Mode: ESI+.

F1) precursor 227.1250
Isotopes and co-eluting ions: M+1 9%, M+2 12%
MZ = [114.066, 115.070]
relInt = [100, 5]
annotation = ["C4H8N3O+", ""]
-> Ion formula C8H15N6O2+; adduct and structure open. RT = 0.9 min Energy setting: 35.

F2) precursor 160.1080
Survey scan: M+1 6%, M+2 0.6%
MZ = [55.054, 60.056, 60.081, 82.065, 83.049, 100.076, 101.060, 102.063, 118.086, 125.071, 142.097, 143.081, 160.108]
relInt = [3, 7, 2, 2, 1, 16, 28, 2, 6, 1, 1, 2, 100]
annotation = ["C4H7+", "", "C3H10N+", "C5H8N+", "C5H7O+", "C5H10NO+", "C5H9O2+", "", "C5H12NO2+", "", "", "C6H11N2O2+", "C6H14N3O2+ precursor"]
-> Likely formula C6H13N3O2 ([M+H]+, ion C6H14N3O2+). RT = 1.2 min Energy setting: 35.
Ranked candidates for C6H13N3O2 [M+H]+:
- delta-guanidinovaleric acid, N=C(N)NCCCCC(=O)O, p=0.31
- something else, p=0.69

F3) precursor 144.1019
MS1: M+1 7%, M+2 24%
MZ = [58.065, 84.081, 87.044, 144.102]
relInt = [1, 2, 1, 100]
annotation = ["C3H8N+", "C5H10N+", "C4H7O2+", "C7H14NO2+ precursor"]
-> Ion formula C7H14NO2+; adduct and structure open. RT = 0.9 min Energy setting: 35.

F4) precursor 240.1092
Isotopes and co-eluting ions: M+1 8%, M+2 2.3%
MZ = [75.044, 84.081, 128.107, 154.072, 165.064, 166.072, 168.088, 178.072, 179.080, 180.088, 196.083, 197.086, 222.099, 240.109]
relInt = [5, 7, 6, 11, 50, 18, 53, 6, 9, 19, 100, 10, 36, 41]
annotation = ["C3H7O2+", "C5H10N+", "C7H14NO+", "C5H8N5O+", "C6H7N5O+•", "C6H8N5O+", "C6H10N5O+", "C7H8N5O+", "", "C7H10N5O+", "C7H10N5O2+", "", "C9H12N5O2+", "C9H14N5O3+ precursor"]
-> Likely formula C9H13N5O3 ([M+H]+, ion C9H14N5O3+). RT = 1.3 min Energy setting: 35.
Ranked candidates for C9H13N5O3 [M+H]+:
- Dihydrobiopterin, CC(O)C(O)C1=Nc2c([nH]c(N)nc2=O)NC1, p=0.21
- something else, p=0.79

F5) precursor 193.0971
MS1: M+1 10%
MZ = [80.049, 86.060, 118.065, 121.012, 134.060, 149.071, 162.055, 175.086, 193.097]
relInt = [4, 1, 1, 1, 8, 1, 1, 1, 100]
annotation = ["C5H6N+", "C4H8NO+", "C8H8N+", "", "C8H8NO+", "C8H9N2O+", "C9H8NO2+", "C10H11N2O+", "C10H13N2O2+ precursor"]
-> Neutral formula C10H12N2O2 ([M+H]+); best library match 3-Hydroxycotinine, SMILES CN1C(=O)C(O)CC1c1cccnc1. RT = 1.0 min Energy setting: 35.

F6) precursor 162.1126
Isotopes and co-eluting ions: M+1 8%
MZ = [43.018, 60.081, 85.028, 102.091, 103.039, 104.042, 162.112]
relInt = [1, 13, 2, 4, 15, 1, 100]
annotation = ["C2H3O+", "C3H10N+", "C4H5O2+", "C5H12NO+", "C4H7O3+", "", "C7H16NO3+ precursor"]
-> Ion formula C7H16NO3+; adduct and structure open. RT = 0.8 min Energy setting: 35.

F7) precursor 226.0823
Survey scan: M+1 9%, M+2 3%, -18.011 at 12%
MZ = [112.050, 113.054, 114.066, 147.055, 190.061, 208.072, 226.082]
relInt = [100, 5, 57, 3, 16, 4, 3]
annotation = ["C4H6N3O+", "", "C4H8N3O+", "", "C9H8N3O2+", "", "C9H12N3O4+ precursor"]
-> Likely formula C9H11N3O4 ([M+H]+, ion C9H12N3O4+). RT = 1.0 min Energy setting: 35.
Ranked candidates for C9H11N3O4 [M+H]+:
- Ancitabine, N=c1ccn2c(n1)OC1C(O)C(CO)OC12, p=0.27
- 3'-deoxy-3',4'-didehydro-cytidine, Nc1ccn(C2OC(CO)=CC2O)c(=O)n1, p=0.14
- N=c1ccn2c(n1)OCC1C(O)C(O)OC12, p=0.11
- something else, p=0.48

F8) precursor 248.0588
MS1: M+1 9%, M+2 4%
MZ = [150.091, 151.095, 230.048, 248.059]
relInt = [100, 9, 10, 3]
annotation = ["C9H12NO+", "", "C9H12NO4S+", "C9H14NO5S+ precursor"]
-> Likely formula C9H13NO5S ([M+H]+, ion C9H14NO5S+). RT = 1.4 min Energy setting: 35.
Ranked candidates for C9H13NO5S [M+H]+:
- Phenylephrine 3-O-sulfate, CNCC(O)c1cccc(OS(=O)(=O)O)c1, p=0.15
- something else, p=0.85

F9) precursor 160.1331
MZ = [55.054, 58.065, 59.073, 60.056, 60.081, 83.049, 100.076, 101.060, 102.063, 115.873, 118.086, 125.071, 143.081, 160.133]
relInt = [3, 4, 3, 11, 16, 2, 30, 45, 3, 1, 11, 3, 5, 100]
annotation = ["C4H7+", "C3H8N+", "", "", "C3H10N+", "C5H7O+", "C5H10NO+", "C5H9O2+", "", "", "C5H12NO2+", "", "", "C8H18NO2+ precursor"]
-> Ion formula C8H18NO2+; adduct and structure open. RT = 1.2 min Energy setting: 35.

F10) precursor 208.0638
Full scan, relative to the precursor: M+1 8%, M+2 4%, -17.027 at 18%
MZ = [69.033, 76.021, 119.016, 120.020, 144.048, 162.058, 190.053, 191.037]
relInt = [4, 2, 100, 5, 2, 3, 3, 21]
annotation = ["C4H5O+", "", "C4H7O2S+", "", "", "", "", "C7H11O4S+"]
-> Ion formula C7H14NO4S+; adduct and structure open. Class: Carboxylic acids and derivatives. RT = 1.1 min Energy setting: 35.

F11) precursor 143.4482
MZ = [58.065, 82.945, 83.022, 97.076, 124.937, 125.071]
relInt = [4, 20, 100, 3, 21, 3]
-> Unassigned. RT = 0.8 min Energy setting: 35.

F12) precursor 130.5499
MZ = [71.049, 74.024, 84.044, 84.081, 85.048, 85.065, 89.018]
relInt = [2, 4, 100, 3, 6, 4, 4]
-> No confident match or formula. RT = 0.3 min Energy setting: 35.

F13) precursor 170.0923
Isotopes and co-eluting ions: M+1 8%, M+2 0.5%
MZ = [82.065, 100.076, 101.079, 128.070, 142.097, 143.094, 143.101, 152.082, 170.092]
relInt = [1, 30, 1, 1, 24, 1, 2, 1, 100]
annotation = ["", "C5H10NO+", "", "C6H10NO2+", "C6H12N3O+", "", "", "", "C7H12N3O2+ precursor"]
-> Likely formula C7H11N3O2 ([M+H]+, ion C7H12N3O2+). RT = 1.4 min Energy setting: 35.

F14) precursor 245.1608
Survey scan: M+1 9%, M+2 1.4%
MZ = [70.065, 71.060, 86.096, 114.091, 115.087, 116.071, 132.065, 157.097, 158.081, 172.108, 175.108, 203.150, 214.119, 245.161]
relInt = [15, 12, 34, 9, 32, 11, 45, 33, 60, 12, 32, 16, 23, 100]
annotation = ["C4H8N+", "C3H7N2+", "C5H12N+", "C6H12NO+", "C5H11N2O+", "C5H10NO2+", "C5H10NO3+", "C7H13N2O2+", "C7H12NO3+", "C7H14N3O2+", "C7H15N2O3+", "C8H19N4O2+", "C9H16N3O3+", "C10H21N4O3+ precursor"]
-> Likely formula C10H20N4O3 ([M+H]+, ion C10H21N4O3+). RT = 1.5 min Energy setting: 35.
Ranked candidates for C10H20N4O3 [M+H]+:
- CN=C(NC)NCCCC(NC(C)=O)C(=O)O (in silico), p=0.23
- something else, p=0.77

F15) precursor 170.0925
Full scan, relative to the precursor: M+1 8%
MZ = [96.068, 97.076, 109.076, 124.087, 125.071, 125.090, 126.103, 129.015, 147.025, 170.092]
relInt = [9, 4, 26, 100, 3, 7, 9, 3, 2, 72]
annotation = ["", "C5H9N2+", "C6H9N2+", "C6H10N3+", "C6H9N2O+", "", "", "", "", "C7H12N3O2+ precursor"]
-> [M+H]+, C7H11N3O2, Cn1cnc(CC(N)C(=O)O)c1, 1-Methyl-L-histidine [level 2] Ambiguous: 3-methylhistidine (Cn1cncc1CC(N)C(=O)O) fits too. RT = 0.8 min Energy setting: 35.

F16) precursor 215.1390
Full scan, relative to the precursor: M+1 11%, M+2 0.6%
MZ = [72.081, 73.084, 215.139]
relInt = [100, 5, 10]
annotation = ["C4H10N+", "", "C10H19N2O3+ precursor"]
-> Likely formula C10H18N2O3 ([M+H]+, ion C10H19N2O3+). Class: Carboxylic acids and derivatives. RT = 1.3 min Energy setting: 35.
Ranked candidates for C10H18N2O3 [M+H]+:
- CC(C(=O)N1CCCC1C(=O)O)N(C)C, p=0.12
- something else, p=0.88

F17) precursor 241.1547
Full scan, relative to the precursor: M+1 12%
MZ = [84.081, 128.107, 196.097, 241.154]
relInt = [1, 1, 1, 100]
annotation = ["C5H10N+", "C7H14NO+", "C10H14NO3+", "C12H21N2O3+ precursor"]
-> Ion formula C12H21N2O3+; adduct and structure open. RT = 1.3 min Energy setting: 35.

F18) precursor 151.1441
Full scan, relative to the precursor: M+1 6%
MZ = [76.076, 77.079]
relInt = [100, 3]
annotation = ["C3H10NO+", ""]
-> Ion formula C6H19N2O2+; adduct and structure open. RT = 0.8 min Energy setting: 35.

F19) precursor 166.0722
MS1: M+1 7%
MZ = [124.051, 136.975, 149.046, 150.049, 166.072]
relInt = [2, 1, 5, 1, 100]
annotation = ["C5H6N3O+", "", "C6H5N4O+", "", "C6H8N5O+ precursor"]
-> Likely formula C6H7N5O ([M+H]+, ion C6H8N5O+). RT = 1.1 min Energy setting: 35.
Ranked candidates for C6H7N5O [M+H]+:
- 9-Methylguanine, Cn1cnc2c(O)nc(N)nc21, p=0.30
- 7-MeG, Cn1cnc2nc(N)nc(O)c21, p=0.15
- something else, p=0.55

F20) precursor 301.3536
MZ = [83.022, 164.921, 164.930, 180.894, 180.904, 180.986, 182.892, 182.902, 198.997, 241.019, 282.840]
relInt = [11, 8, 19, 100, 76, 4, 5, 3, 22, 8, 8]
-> Not annotated. RT = 0.8 min Energy setting: 35.

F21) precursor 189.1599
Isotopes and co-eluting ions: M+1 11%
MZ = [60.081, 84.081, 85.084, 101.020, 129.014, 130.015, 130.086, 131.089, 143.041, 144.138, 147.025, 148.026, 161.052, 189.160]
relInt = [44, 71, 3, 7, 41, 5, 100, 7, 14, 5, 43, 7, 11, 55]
annotation = ["C3H10N+", "C5H10N+", "", "", "", "", "C6H12NO2+", "", "", "C8H18NO+", "", "", "", "C9H21N2O2+ precursor"]
-> Ion formula C9H21N2O2+; adduct and structure open. Class: Carboxylic acids and derivatives. RT = 0.8 min Energy setting: 35.

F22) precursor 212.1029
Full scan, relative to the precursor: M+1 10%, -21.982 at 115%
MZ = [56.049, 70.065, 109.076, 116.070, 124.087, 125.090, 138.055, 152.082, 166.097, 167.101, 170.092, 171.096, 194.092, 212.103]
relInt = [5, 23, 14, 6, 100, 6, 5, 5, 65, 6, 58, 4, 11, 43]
annotation = ["C3H6N+", "C4H8N+", "C6H9N2+", "C5H10NO2+", "C6H10N3+", "", "C7H8NO2+", "C7H10N3O+", "C8H12N3O+", "", "C7H12N3O2+", "", "C9H12N3O2+", "C9H14N3O3+ precursor"]
-> Likely formula C9H13N3O3 ([M+H]+, ion C9H14N3O3+). Class: Carboxylic acids and derivatives. RT = 1.0 min Energy setting: 35.
Ranked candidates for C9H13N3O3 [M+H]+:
- N-Acetyl-1-methyl-histidine, CC(=O)NC(Cc1cn(C)cn1)C(=O)O, p=0.07
- N-Acetyl-3-methylhistidine, CC(=O)NC(Cc1cncn1C)C(=O)O, p=0.05
- something else, p=0.88

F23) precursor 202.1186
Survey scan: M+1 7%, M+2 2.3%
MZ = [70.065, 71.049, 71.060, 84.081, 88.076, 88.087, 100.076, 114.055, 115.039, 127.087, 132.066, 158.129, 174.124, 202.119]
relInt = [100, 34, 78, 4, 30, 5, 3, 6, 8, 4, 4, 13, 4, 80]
annotation = ["C4H8N+", "", "C3H7N2+", "", "", "C3H10N3+", "", "C5H8NO2+", "C5H7O3+", "", "", "C7H16N3O+", "C7H16N3O2+", "C8H16N3O3+ precursor"]
-> Formula C8H15N3O3, ion [M+H]+. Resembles 2-Oxo-5-(3,3-dimethylguanidine-1-yl)pentanoic acid (CN(C)C(=N)NCCCC(=O)C(=O)O) but not peak for peak; possibly an isomer. RT = 1.3 min Energy setting: 35.

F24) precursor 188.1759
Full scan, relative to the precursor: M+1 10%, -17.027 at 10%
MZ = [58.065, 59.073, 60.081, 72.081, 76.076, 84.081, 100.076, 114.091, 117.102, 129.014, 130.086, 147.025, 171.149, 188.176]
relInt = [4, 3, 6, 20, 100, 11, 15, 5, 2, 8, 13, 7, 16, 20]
annotation = ["", "", "C3H10N+", "C4H10N+", "C3H10NO+", "C5H10N+", "C5H10NO+", "C6H12NO+", "", "", "", "", "C9H19N2O+", "C9H22N3O+ precursor"]
-> Ion formula C9H22N3O+; adduct and structure open. RT = 0.8 min Energy setting: 35.
Ranked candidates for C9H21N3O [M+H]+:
- N1-Acetylspermidine, CC(=O)NCCCNCCCCN, p=0.27
- N8-Acetylspermidine, CC(=O)NCCCCNCCCN, p=0.04
- something else, p=0.69

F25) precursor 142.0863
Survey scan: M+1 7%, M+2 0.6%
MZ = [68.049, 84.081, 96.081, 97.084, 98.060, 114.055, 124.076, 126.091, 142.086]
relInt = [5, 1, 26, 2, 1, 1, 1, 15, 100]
annotation = ["C4H6N+", "", "C6H10N+", "", "", "", "", "", "C7H12NO2+ precursor"]
-> Ion formula C7H12NO2+; adduct and structure open. Class: Carboxylic acids and derivatives. RT = 1.1 min Energy setting: 35.

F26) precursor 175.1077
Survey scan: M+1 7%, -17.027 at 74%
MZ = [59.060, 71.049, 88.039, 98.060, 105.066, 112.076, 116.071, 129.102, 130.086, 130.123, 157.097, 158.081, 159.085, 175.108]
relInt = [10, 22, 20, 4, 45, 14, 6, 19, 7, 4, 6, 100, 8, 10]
annotation = ["C2H7N2+", "C4H7O+", "C3H6NO2+", "", "C3H9N2O2+", "C6H10NO+", "C5H10NO2+", "C6H13N2O+", "C6H12NO2+", "", "C7H13N2O2+", "C7H12NO3+", "", "C7H15N2O3+ precursor"]
-> Likely formula C7H14N2O3 ([M+H]+, ion C7H15N2O3+). RT = 1.3 min Energy setting: 35.
Ranked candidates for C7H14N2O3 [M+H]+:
- 2-amino-3-(butanoylamino)propanoic acid, CCCC(=O)NCC(N)C(=O)O, p=0.21
- CCCC(=O)NC(CN)C(=O)O (in silico), p=0.07
- something else, p=0.72

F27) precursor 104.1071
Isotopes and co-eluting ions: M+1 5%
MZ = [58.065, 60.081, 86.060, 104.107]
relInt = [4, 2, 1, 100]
annotation = ["C3H8N+ dimethyliminium", "C3H10N+ protonated trimethylamine", "", "C5H14NO+ precursor"]
-> [M]+ of C5H14NO: Choline, C[N+](C)(C)CCO. RT = 0.8 min Energy setting: 35.
Ranked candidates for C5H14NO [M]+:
- Choline, C[N+](C)(C)CCO, p=0.90
- something else, p=0.10

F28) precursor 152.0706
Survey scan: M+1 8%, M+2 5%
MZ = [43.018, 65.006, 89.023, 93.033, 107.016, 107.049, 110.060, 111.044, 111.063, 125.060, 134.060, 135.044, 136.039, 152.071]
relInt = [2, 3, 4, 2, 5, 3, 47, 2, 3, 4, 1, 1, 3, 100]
annotation = ["", "", "", "C6H5O+", "", "C7H7O+", "C6H8NO+", "C6H7O2+", "", "C7H9O2+", "", "", "C7H6NO2+", "C8H10NO2+ precursor"]
-> Ion formula C8H10NO2+; adduct and structure open. RT = 0.1 min Energy setting: 35.

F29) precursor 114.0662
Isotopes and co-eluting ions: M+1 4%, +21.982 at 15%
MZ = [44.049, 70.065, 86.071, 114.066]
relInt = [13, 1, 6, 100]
annotation = ["C2H6N+", "", "C3H8N3+", "C4H8N3O+ precursor"]
-> Ion formula C4H8N3O+; adduct and structure open. May be an in-source fragment. RT = 0.8 min Energy setting: 35.

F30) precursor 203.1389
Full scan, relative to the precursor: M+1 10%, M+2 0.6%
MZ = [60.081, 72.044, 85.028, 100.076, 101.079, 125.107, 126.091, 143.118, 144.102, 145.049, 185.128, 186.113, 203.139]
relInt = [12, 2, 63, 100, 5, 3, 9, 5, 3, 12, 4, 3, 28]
annotation = ["C3H10N+", "", "C4H5O2+", "C5H10NO+", "", "", "C7H12NO+", "C7H15N2O+", "", "", "", "", "C9H19N2O3+ precursor"]
-> Ion formula C9H19N2O3+; adduct and structure open. RT = 0.9 min Energy setting: 35.
Ranked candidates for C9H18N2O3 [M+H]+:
- N-Acetylisoputreanine, CC(=O)NCCCNCCCC(=O)O, p=0.18
- something else, p=0.82

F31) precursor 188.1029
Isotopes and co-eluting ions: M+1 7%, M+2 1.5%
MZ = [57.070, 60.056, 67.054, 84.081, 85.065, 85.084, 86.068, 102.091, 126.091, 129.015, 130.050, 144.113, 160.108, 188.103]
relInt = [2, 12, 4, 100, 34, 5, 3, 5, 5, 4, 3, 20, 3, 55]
annotation = ["", "", "C5H7+", "C5H10N+", "C5H9O+", "", "", "C5H12NO+", "", "", "", "C6H14N3O+", "", "C7H14N3O3+ precursor"]
-> Ion formula C7H14N3O3+; adduct and structure open. Class: Carboxylic acids and derivatives. RT = 1.0 min Energy setting: 35.

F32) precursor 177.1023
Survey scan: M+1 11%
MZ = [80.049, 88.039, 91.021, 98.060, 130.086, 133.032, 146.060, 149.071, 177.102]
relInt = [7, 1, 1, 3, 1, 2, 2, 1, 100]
annotation = ["C5H6N+", "", "", "C5H8NO+", "", "", "C9H8NO+", "C8H9N2O+", "C10H13N2O+ precursor"]
-> [M+H]+ of C10H12N2O: cotinine, CN1C(=O)CCC1c1cccnc1. RT = 1.4 min Energy setting: 35.
Ranked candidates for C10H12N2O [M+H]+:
- cotinine, CN1C(=O)CCC1c1cccnc1, p=0.91
- something else, p=0.09

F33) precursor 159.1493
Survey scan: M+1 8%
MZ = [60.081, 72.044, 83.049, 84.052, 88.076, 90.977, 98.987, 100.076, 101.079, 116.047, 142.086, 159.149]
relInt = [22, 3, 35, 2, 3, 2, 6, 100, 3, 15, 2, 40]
annotation = ["C3H10N+", "", "C5H7O+", "", "", "", "", "C5H10NO+", "", "", "", "C8H19N2O+ precursor"]
-> Ion formula C8H19N2O+; adduct and structure open. RT = 0.8 min Energy setting: 35.
Ranked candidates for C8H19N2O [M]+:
- (5-amino-5-oxopentyl)-trimethylazanium, C[N+](C)(C)CCCCC(N)=O, p=0.16
- CC(CC(N)=O)C[N+](C)(C)C (in silico), p=0.15
- (5-amino-5-oxopentan-2-yl)-trimethylazanium, CC(CCC(N)=O)[N+](C)(C)C, p=0.09
- something else, p=0.60

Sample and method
Acquired on: Thermo Orbitrap Exploris 480
Sample metadata: run type: pooled QC; material: Urine; chromatography: Reversed phase; ACQUITY UPLC HSS C18 (100 x 2.1mm,1.8um)
Data set: Urine Metabolite Profiling in Indian Male Population at High Altitude using Liquid Chromatography – Mass Spectrometry: A Longitudinal Pilot Study
